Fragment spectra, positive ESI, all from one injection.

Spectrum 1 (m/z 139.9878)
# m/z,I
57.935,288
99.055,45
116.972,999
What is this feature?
Unassigned. Elutes at 5.8 min.

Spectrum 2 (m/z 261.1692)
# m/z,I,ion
55.054,981,C4H7+
69.070,42,C5H9+
71.049,52,C4H7O+
73.065,240,C4H9O+
83.049,313,C5H7O+
83.085,558,C6H11+
97.065,109,C6H9O+
101.060,260,C5H9O2+
101.096,53,C6H13O+
111.044,999,C6H7O2+
115.075,624,C6H11O2+
129.054,480,C6H9O3+
141.091,44,C8H13O2+
143.070,620,C7H11O3+
147.065,193,C6H11O4+
161.081,618,C7H13O4+
211.133,191,C12H19O3+ (CH6O2 lost)
229.143,118,C12H21O4+ (CH4O lost)
Best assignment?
The ion is C13H25O5+. Confidence 1.00. Elutes at 5.5 min.

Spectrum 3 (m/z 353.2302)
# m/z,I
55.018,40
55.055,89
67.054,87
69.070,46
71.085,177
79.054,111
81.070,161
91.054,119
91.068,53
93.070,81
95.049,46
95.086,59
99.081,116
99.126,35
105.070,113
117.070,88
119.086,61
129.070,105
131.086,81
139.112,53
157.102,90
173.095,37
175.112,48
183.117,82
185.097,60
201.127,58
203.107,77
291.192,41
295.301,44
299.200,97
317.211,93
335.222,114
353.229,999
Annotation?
No confident match or formula. Elutes at 5.6 min.

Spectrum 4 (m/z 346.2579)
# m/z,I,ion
55.054,298,C4H7+
67.054,587,C5H7+
69.070,362,C5H9+
79.054,465,C6H7+
81.070,981,C6H9+
83.085,210,C6H11+
93.070,474,C7H9+
95.049,137,C6H7O+
95.085,385,C7H11+
97.065,190,C6H9O+
97.101,134,C7H13+
105.070,295,C8H9+
107.085,452,C8H11+
109.065,104,C7H9O+
109.101,206,C8H13+
117.070,108,C9H9+
119.086,254,C9H11+
121.101,217,C9H13+
123.117,82,C9H15+
125.096,195,C8H13O+
131.085,163,C10H11+
133.101,330,C10H13+
135.116,182,C10H15+
145.101,123,C11H13+
147.116,196,C11H15+
149.096,161,C10H13O+
149.132,262,C11H17+
159.117,199,C12H15+
173.117,141,C9H17O3+
177.127,113,C12H17O+
189.112,137,C9H17O4+
195.138,594,
213.148,473,C12H21O3+
257.189,168,C18H25O+ (H11NO4 lost)
275.200,999,C18H27O2+ (H9NO3 lost)
293.211,257,C18H29O3+ (2 H2O + NH3 lost)
Which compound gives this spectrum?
C18H36NO5+; most likely C18H32O5 as [M+NH4]+. No structure assigned. Confidence 0.96. Elutes at 5.4 min.

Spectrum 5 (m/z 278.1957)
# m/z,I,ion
55.054,943,C4H7+
71.049,40,C4H7O+
73.065,238,C4H9O+
83.049,301,C5H7O+
83.085,574,C6H11+
97.065,119,C6H9O+
101.060,257,C5H9O2+
101.096,70,C6H13O+
111.044,999,C6H7O2+
115.075,674,C6H11O2+
115.964,109,
129.054,572,C6H9O3+
133.974,67,
141.091,51,C8H13O2+
143.070,501,C7H11O3+
147.065,248,C6H11O4+
161.081,950,C7H13O4+
211.133,264,C12H19O3+ (CH9NO2 lost)
229.143,370,C12H21O4+ (CH7NO lost)
261.169,286,C13H25O5+ (NH3 lost)
What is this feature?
C13H28NO5+; most likely C13H24O5 as [M+NH4]+. No structure assigned. Confidence 0.99. Elutes at 5.5 min.
Structure candidates for C13H24O5 [M+NH4]+, most likely first: 6-O-(6-hydroxyhexyl) 1-O-methyl hexanedioate, COC(=O)CCCCC(=O)OCCCCCCO: 0.30; O=C(O)CCCCCC(=O)OCCCCCCO (in silico): 0.07; not listed: 0.63

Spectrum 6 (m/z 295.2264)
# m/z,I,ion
55.018,167,C3H3O+
55.054,474,C4H7+
67.054,643,C5H7+
69.070,239,C5H9+
71.086,425,C5H11+
79.054,346,C6H7+
81.033,140,C5H5O+
81.070,519,C6H9+
83.049,147,C5H7O+
83.085,270,C6H11+
91.068,99,
93.070,271,C7H9+
95.049,122,C6H7O+
95.085,388,C7H11+
97.065,87,C6H9O+
97.101,313,C7H13+
99.080,360,C6H11O+
105.070,151,C8H9+
107.085,279,C8H11+
109.101,228,C8H13+
111.080,81,C7H11O+
119.085,177,C9H11+
121.101,187,C9H13+
125.096,233,C8H13O+
133.101,165,C10H13+
135.117,143,C10H15+
149.133,100,C11H17+
151.112,318,C10H15O+
161.133,169,C12H17+
163.111,182,C11H15O+
165.127,103,C11H17O+
179.142,124,C12H19O+
189.112,200,
259.204,101,
277.216,999,C18H29O2+ (H2O lost)
295.226,282,precursor
What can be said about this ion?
The ion is C18H31O3+. Confidence 1.00. Elutes at 5.6 min.

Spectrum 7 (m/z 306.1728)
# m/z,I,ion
55.018,48,C3H3O+
57.070,399,C4H9+
69.070,212,C5H9+
71.085,480,C5H11+
73.028,48,C3H5O2+
76.022,40,C2H6NS+
105.000,999,C3H5O2S+
111.117,126,C8H15+
113.133,94,C8H17+
130.032,45,C5H8NOS+
148.042,32,
177.021,251,C6H9O4S+
194.047,98,C6H12NO4S+
210.775,34,
217.126,36,
260.166,53,
278.235,33,
292.342,32,
303.751,31,
306.174,137,precursor
Annotation?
The ion is C14H28NO4S+. Likely class: Carboxylic acids and derivatives. Confidence 1.00. Elutes at 5.6 min.

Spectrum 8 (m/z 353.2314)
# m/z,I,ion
55.054,583,C4H7+
67.054,270,C5H7+
71.085,999,C5H11+
79.054,261,C6H7+
81.070,260,C6H9+
83.049,522,C5H7O+
93.070,972,C7H9+
95.049,200,C6H7O+
97.065,132,C6H9O+
99.080,634,C6H11O+
101.059,807,C5H9O2+
105.070,403,C8H9+
107.085,178,C8H11+
111.044,562,C6H7O2+
117.069,369,C9H9+
119.085,328,C9H11+
129.055,398,C6H9O3+
129.070,221,C10H9+
131.085,347,C10H11+
133.101,169,C10H13+
141.070,124,C11H9+
143.085,193,C11H11+
147.065,250,C6H11O4+
155.085,124,C12H11+
157.100,306,C12H13+
183.116,165,C14H15+
185.096,170,C13H13O+
189.163,521,C14H21+
191.143,138,C13H19O+
201.127,308,
203.107,232,
207.174,569,C14H23O+
299.200,205,C20H27O2+ (3 H2O lost)
317.211,213,C20H29O3+ (2 H2O lost)
335.220,293,
353.230,136,precursor
Annotation?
The ion is C20H33O5+. Confidence 0.99. Elutes at 5.5 min.

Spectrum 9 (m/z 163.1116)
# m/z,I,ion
107.049,999,C7H7O+ (C4H8 lost)
135.080,293,C9H11O+ (C2H4 lost)
163.112,149,precursor
Annotation?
The ion is C11H15O+. Confidence 1.00. Elutes at 5.8 min.

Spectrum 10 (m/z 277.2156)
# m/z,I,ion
55.018,56,C3H3O+
55.054,126,C4H7+
57.070,75,C4H9+
67.054,232,C5H7+
69.070,149,C5H9+
71.085,162,C5H11+
79.054,317,C6H7+
81.070,213,C6H9+
83.085,92,C6H11+
91.054,151,C7H7+
91.067,60,
93.070,416,C7H9+
95.085,227,C7H11+
99.080,80,C6H11O+
105.045,48,
105.070,154,C8H9+
107.049,49,C7H7O+
107.086,239,C8H11+
109.066,52,C7H9O+
109.101,77,C8H13+
111.010,48,
119.085,94,C9H11+
121.101,139,C9H13+
123.117,51,C9H15+
131.086,61,C10H11+
135.117,155,C10H15+
147.116,85,C11H15+
149.133,127,C11H17+
151.111,81,C10H15O+
161.132,95,C12H17+
163.112,143,C11H15O+
176.910,60,
221.153,60,C14H21O2+ (C4H8 lost)
241.195,54,C18H25+ (2 H2O lost)
259.205,172,C18H27O+ (H2O lost)
277.216,999,precursor
Best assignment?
The ion is C18H29O2+. Confidence 1.00. Elutes at 5.6 min.

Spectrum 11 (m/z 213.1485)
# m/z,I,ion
55.054,241,C4H7+
57.034,85,C3H5O+
57.070,58,C4H9+
67.054,710,C5H7+
69.070,237,C5H9+
71.049,88,C4H7O+
73.053,31,
79.054,421,C6H7+
80.913,30,
81.034,61,C5H5O+
81.070,999,C6H9+
83.049,80,C5H7O+
83.085,224,C6H11+
85.065,38,
88.076,116,
93.070,608,C7H9+
95.049,54,C6H7O+
95.085,243,C7H11+
97.065,106,C6H9O+
99.081,45,C6H11O+
105.070,41,C8H9+
107.086,285,C8H11+
109.065,62,C7H9O+
111.081,75,C7H11O+
117.070,92,C9H9+ (C3H12O3 lost)
121.064,41,
121.101,122,C9H13+ (C3H8O3 lost)
131.086,133,C10H11+ (C2H10O3 lost)
133.101,178,C10H13+ (C2H8O3 lost)
135.117,136,C10H15+ (C2H6O3 lost)
149.132,424,C11H17+ (CH2O2 + H2O lost)
151.113,48,
159.116,190,C12H15+ (3 H2O lost)
171.787,37,
177.127,91,C12H17O+ (2 H2O lost)
195.137,200,C12H19O2+ (H2O lost)
What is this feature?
The ion is C12H21O3+. Confidence 1.00. Elutes at 5.8 min.

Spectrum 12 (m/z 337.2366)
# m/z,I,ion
55.054,185,C4H7+
57.070,206,C4H9+
67.054,504,C5H7+
69.070,139,C5H9+
79.054,338,C6H7+
81.070,405,C6H9+
87.044,491,C4H7O2+
93.070,365,C7H9+
95.085,179,C7H11+
97.065,106,C6H9O+
105.070,414,C8H9+
107.086,157,C8H11+
115.039,257,C5H7O3+
117.070,356,C9H9+
119.085,321,C9H11+
121.101,211,C9H13+
129.070,307,C10H9+
131.085,430,C10H11+
133.101,202,C10H13+
135.117,123,C10H15+
143.086,242,C11H11+
145.101,283,C11H13+
147.117,119,C11H15+
157.101,230,C12H13+
169.101,117,C13H13+
171.117,181,C13H15+
175.112,108,C12H15O+
185.095,138,C13H13O+
199.111,120,
257.189,123,C18H25O+ (C2H8O3 lost)
265.216,236,C17H29O2+ (C3H4O2 lost)
275.201,157,C18H27O2+ (C2H6O2 lost)
283.205,257,C20H27O+ (3 H2O lost)
301.216,999,C20H29O2+ (2 H2O lost)
319.226,398,C20H31O3+ (H2O lost)
337.236,115,precursor
Annotation?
The ion is C20H33O4+. Confidence 1.00. Elutes at 5.6 min.
Structure candidates, most likely first: dinoprost, CCCCCC(O)C=CC1C(O)CC(O)C1CC=CCCCC(=O)O as [M+H-H2O]+: 0.30; PGB1, CCCCCC(O)C=CC1=C(CCCCCCC(=O)O)C(=O)CC1 as [M+H]+: 0.26; Prostaglandin F2-alpha 1,11-lactone, CCCCCC(O)C=CC1C2CC(O)C1CC=CCCCC(=O)O2 as [M+H]+: 0.04; not listed: 0.40

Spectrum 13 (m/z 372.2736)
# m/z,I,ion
55.054,159,C4H7+
57.070,110,C4H9+
67.054,355,C5H7+
69.070,93,C5H9+
71.085,109,
79.054,290,C6H7+
81.070,344,C6H9+
87.044,152,
91.067,114,
93.070,351,C7H9+
95.085,194,C7H11+
105.070,313,C8H9+
107.085,186,C8H11+
115.039,147,
117.070,310,C9H9+
119.085,298,C9H11+
121.101,153,C9H13+
129.070,297,C10H9+
131.085,382,C10H11+
133.101,173,C10H13+
143.086,190,C11H11+
145.101,265,C11H13+
157.101,241,C12H13+
159.117,107,C12H15+
169.101,120,C13H13+
171.116,260,C13H15+
181.101,90,
187.112,159,C13H15O+
239.179,94,C18H23+
257.190,155,C18H25O+
265.192,94,
265.216,196,C17H29O2+
275.200,177,C18H27O2+ (C2H11NO3 lost)
283.204,311,C20H27O+ (H11NO4 lost)
301.216,999,C20H29O2+ (H9NO3 lost)
319.227,389,C20H31O3+ (2 H2O + NH3 lost)
What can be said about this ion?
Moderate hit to dinoprost, CCCCCC(O)C=CC1C(O)CC(O)C1CC=CCCCC(=O)O; C20H34O5 as [M+NH4]+. The formula is firmer than the structure. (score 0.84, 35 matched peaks). Elutes at 5.6 min.

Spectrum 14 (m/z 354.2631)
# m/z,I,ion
55.054,117,C4H7+
67.054,299,C5H7+
69.070,97,C5H9+
71.086,104,C5H11+
79.054,200,C6H7+
81.070,303,C6H9+
87.044,215,C4H7O2+
91.065,136,
93.070,341,C7H9+
95.085,111,C7H11+
97.065,99,C6H9O+
105.070,287,C8H9+
107.085,118,C8H11+
115.039,104,C5H7O3+
117.070,273,C9H9+
119.085,227,C9H11+
121.101,183,C9H13+
129.070,252,C10H9+
131.086,273,C10H11+
143.085,150,C11H11+
145.101,195,C11H13+
157.101,236,C12H13+
161.096,92,C11H13O+
169.102,87,C13H13+
171.117,166,C13H15+
183.116,87,C14H15+
185.133,93,C14H17+
187.112,112,C13H15O+
199.112,92,
257.190,141,C18H25O+ (C2H11NO3 lost)
263.199,85,
265.218,209,
275.200,184,C18H27O2+ (C2H9NO2 lost)
283.205,233,C20H27O+ (H9NO3 lost)
301.216,999,C20H29O2+ (2 H2O + NH3 lost)
319.226,652,C20H31O3+ (H2O + NH3 lost)
Annotation?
The ion is C20H36NO4+. Confidence 1.00. Elutes at 5.6 min.
Structure candidates for C20H32O4 [M+NH4]+, most likely first: Prostaglandin F2-alpha 1,9-lactone, CCCCCC(O)C=CC1C(O)CC2OC(=O)CCCC=CCC21: 0.08; Prostaglandin F2-alpha 1,15-lactone, CCCCCC1C=CC2C(O)CC(O)C2CC=CCCCC(=O)O1: 0.05; Prostaglandin F2-alpha 1,11-lactone, CCCCCC(O)C=CC1C2CC(O)C1CC=CCCCC(=O)O2: 0.03; not listed: 0.84

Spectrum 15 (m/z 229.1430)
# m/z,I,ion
52.072,49,
55.054,999,C4H7+
59.049,57,C3H7O+
67.070,45,
82.065,126,
83.049,188,C5H7O+
83.085,620,C6H11+
101.060,420,C5H9O2+
101.096,53,C6H13O+
111.044,339,C6H7O2+
118.968,81,
119.976,70,
129.055,292,C6H9O3+
147.065,185,C6H11O4+ (C6H10 lost)
151.087,310,
Identity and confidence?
The ion is C12H21O4+. Confidence 1.00. Elutes at 5.5 min.
Structure candidates for C12H20O4 [M+H]+, most likely first: 1,8-dioxacyclotetradecane-2,7-dione, O=C1CCCCC(=O)OCCCCCCO1: 0.23; CCC=CCCOC(=O)CCCCC(=O)O (in silico): 0.03; not listed: 0.74

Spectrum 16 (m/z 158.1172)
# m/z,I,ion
56.050,513,C3H6N+
58.065,64,C3H8N+
62.039,46,
69.070,185,C5H9+ (C3H7NO2 lost)
70.065,196,C4H8N+ (C4H8O2 lost)
72.081,100,C4H10N+ (C4H6O2 lost)
86.096,483,C5H12N+ (C3H4O2 lost)
98.096,66,C6H12N+ (C2H4O2 lost)
98.942,56,
102.055,314,C4H8NO2+ (C4H8 lost)
102.091,55,C5H12NO+ (C3H4O lost)
112.075,75,C6H10NO+ (C2H6O lost)
112.112,999,C7H14N+ (CH2O2 lost)
130.065,90,
130.122,67,C7H16NO+ (CO lost)
135.987,52,
158.118,242,precursor
Best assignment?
C8H16NO2+; most likely C8H15NO2 as [M+H]+. No structure assigned. Confidence 0.86. Elutes at 5.6 min.
Structure candidates for C8H15NO2 [M+H]+, most likely first: 2-(ethenylamino)-4-methylpentanoic acid, C=CNC(CC(C)C)C(=O)O: 0.13; 2-methyl-4-(2-methylpropyl)-1,3-oxazolidin-5-one, CC(C)CC1NC(C)OC1=O: 0.04; not listed: 0.83

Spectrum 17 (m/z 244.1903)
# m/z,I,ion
55.054,101,C4H7+
57.070,57,C4H9+
67.054,55,C5H7+
69.070,87,C5H9+
79.054,36,
81.070,119,C6H9+
83.085,152,C6H11+
93.070,66,C7H9+
95.085,97,C7H11+
97.065,40,
97.101,70,C7H13+
107.085,81,C8H11+
111.081,30,
121.101,56,C9H13+
163.148,98,C12H19+ (CH7NO3 lost)
173.132,39,
180.174,164,C12H22N+ (CH2O2 + H2O lost)
181.159,43,C12H21O+ (CH5NO2 lost)
198.186,42,C12H24NO+ (CH2O2 lost)
226.180,999,C13H24NO2+ (H2O lost)
Identity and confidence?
C13H26NO3+; most likely C13H25NO3 as [M+H]+. No structure assigned. Confidence 0.98. Elutes at 5.4 min.
Structure candidates for C13H25NO3 [M+H]+, most likely first: 13-amino-13-oxotridecanoic acid, NC(=O)CCCCCCCCCCCC(=O)O (in silico): 0.21; not listed: 0.79

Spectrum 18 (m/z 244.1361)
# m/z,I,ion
52.986,55,
55.054,315,C4H7+
56.050,128,C3H6N+
58.995,285,C2H3S+
67.054,237,C5H7+
69.070,61,C5H9+
73.011,128,C3H5S+
77.060,49,C3H9O2+
79.054,376,C6H7+
81.070,464,C6H9+
82.065,105,C5H8N+
85.011,132,C4H5S+
86.006,182,C3H4NS+
86.990,149,C3H3OS+
88.022,94,C3H6NS+
88.039,66,C3H6NO2+
89.864,56,
93.070,580,C7H9+
95.085,202,C7H11+
99.026,101,C5H7S+
105.000,71,C3H5O2S+
105.071,54,C8H9+
121.101,375,C9H13+
132.012,317,C4H6NO2S+
140.143,155,C9H18N+
155.089,192,C9H15S+ (C3H7NO2 lost)
198.133,84,
200.911,65,
244.136,999,precursor
Best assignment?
The ion is C12H22NO2S+. Likely class: Carboxylic acids and derivatives. Confidence 0.98. Elutes at 5.5 min.

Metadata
Organism: Mus musculus
Instrument: Q Exactive
Study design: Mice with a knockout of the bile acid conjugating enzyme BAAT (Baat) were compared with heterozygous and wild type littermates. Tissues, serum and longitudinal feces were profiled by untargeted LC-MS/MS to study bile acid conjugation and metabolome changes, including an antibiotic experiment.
Sample: genotype: wild type; material: duodenum; extract: 70% methanol
Dataset: BAAT knockout mouse metabolome
